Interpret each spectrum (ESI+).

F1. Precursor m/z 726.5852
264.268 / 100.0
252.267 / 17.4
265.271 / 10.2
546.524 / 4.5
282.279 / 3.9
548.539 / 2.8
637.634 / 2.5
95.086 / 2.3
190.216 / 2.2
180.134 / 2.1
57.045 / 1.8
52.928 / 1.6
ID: Peaks explained: 546.524 C36H68NO2+, 264.268 C18H34N+. HexCer 18:1;O2/18:1, C42H79NO8, [M+H]+; hexosylceramide by its class-specific fragments. It comes off at 9.9 min.

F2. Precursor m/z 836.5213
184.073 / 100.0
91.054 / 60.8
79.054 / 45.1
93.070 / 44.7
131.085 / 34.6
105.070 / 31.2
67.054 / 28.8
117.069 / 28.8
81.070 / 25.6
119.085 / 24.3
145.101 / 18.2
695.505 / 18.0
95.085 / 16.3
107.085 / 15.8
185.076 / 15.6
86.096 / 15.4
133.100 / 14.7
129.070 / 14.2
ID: Fragments: 184.073 C5H15NO4P+, 131.085 C10H11+, 105.070 C8H9+, 93.070 C7H9+, 91.054 C7H7+, 79.054 C6H7+. The ion is C49H75NO8P+. Confidence 0.95. It comes off at 9.2 min.

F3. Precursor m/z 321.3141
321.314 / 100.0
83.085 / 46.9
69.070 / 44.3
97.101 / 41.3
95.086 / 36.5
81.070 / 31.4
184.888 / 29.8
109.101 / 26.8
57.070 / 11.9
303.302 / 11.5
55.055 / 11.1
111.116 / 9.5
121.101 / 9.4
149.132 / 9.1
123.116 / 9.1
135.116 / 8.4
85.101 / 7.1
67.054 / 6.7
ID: Peaks explained: 97.101 C7H13+, 95.086 C7H11+, 83.085 C6H11+, 69.070 C5H9+. The ion is C22H41O+. Confidence 1.00. It comes off at 9.0 min.

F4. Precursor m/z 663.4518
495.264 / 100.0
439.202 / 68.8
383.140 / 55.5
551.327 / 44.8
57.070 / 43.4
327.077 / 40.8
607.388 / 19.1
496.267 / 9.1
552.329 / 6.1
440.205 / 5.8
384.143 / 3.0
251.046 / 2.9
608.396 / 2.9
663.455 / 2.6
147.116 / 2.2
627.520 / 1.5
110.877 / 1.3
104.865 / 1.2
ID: Assigned ions: 551.327 C34H48O4P+, 495.264 C30H40O4P+, 439.202 C26H32O4P+, 383.140 C22H24O4P+. The ion is C42H64O4P+. Likely class: Organic phosphoric acids and derivatives. Confidence 0.95. It comes off at 10.5 min.

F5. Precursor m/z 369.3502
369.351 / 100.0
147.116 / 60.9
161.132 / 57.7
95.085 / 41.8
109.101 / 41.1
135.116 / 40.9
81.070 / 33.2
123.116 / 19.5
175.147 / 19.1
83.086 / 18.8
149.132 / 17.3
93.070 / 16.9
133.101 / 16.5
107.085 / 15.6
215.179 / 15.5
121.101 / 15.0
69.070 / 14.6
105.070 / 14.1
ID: Fragments: 161.132 C12H17+, 147.116 C11H15+, 135.116 C10H15+, 109.101 C8H13+, 95.085 C7H11+, 81.070 C6H9+. The ion is C27H45+. Confidence 1.00. It comes off at 10.1 min.

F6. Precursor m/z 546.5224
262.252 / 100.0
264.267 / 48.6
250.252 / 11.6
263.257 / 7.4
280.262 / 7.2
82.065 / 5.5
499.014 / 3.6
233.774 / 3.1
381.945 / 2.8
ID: Fragment formulas: 280.262 C18H34NO+, 264.267 C18H34N+, 262.252 C18H32N+, 250.252 C17H32N+. Fragments are those of a ceramide. Mass fits Cer 36:2;O2, C36H69NO3, as [M+H-H2O]+. It comes off at 10.4 min.

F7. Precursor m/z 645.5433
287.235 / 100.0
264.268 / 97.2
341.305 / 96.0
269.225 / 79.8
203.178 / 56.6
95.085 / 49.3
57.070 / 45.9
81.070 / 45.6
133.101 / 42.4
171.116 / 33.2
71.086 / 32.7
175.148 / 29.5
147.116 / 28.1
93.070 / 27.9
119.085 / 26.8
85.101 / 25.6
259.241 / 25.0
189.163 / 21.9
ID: Peaks explained: 341.305 C21H41O3+, 287.235 C20H31O+, 269.225 C20H29+, 203.178 C15H23+, 95.085 C7H11+, 57.070 C4H9+. C41H73O5+; most likely C41H72O5 as [M+H]+. No structure assigned. Confidence 0.90. It comes off at 11.2 min.

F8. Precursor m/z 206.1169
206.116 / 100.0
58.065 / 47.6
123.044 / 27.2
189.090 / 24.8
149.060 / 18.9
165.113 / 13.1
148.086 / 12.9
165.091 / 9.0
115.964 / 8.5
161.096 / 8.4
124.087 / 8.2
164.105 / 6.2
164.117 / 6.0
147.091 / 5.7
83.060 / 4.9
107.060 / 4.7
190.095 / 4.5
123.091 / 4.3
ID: Fragment formulas: 123.044 C7H7O2+, 58.065 C3H8N+. The ion is C12H16NO2+. Confidence 0.99. It comes off at 11.8 min.

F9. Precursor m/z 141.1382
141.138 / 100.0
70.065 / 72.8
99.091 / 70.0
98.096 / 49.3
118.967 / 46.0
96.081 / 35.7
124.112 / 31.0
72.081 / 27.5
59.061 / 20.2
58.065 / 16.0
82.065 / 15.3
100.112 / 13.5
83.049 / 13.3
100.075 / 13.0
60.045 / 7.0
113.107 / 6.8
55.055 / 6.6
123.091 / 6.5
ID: Fragments: 99.091 C5H11N2+, 70.065 C4H8N+. The ion is C8H17N2+. Confidence 0.99. It comes off at 11.8 min.

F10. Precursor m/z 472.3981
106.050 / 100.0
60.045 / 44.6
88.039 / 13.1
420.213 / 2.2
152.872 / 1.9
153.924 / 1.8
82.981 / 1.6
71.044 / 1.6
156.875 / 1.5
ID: Assigned ions: 106.050 C3H8NO3+, 88.039 C3H6NO2+, 60.045 C2H6NO+. The ion is C27H54NO5+. Confidence 0.99. It comes off at 8.4 min.

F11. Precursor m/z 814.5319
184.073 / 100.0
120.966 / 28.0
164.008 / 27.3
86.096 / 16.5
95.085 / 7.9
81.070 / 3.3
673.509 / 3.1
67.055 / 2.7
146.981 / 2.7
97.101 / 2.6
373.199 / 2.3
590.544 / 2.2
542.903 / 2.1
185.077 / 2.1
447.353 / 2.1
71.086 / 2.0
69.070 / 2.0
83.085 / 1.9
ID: The ion is C45H78NNaO8P+. This ion alone may not settle the call. Confidence 0.92. It comes off at 8.7 min.

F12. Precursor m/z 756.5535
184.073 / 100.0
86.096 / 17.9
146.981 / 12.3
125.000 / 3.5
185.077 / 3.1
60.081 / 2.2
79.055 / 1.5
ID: C42H79NO8P+; most likely C42H78NO8P as [M+H]+. No structure assigned. Likely class: Glycerophospholipids. Confidence 0.96. It comes off at 8.3 min.

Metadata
Source: Mus musculus
Acquired on: Q Exactive
Preparation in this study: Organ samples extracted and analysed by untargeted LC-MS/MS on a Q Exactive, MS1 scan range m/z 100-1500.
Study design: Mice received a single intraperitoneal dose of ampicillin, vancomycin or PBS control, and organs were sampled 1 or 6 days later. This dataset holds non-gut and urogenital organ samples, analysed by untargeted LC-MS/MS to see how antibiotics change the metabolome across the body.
Sample metadata: material: brain; sex: female
Title: ABX 3D Mouse Plates 22-28
Repository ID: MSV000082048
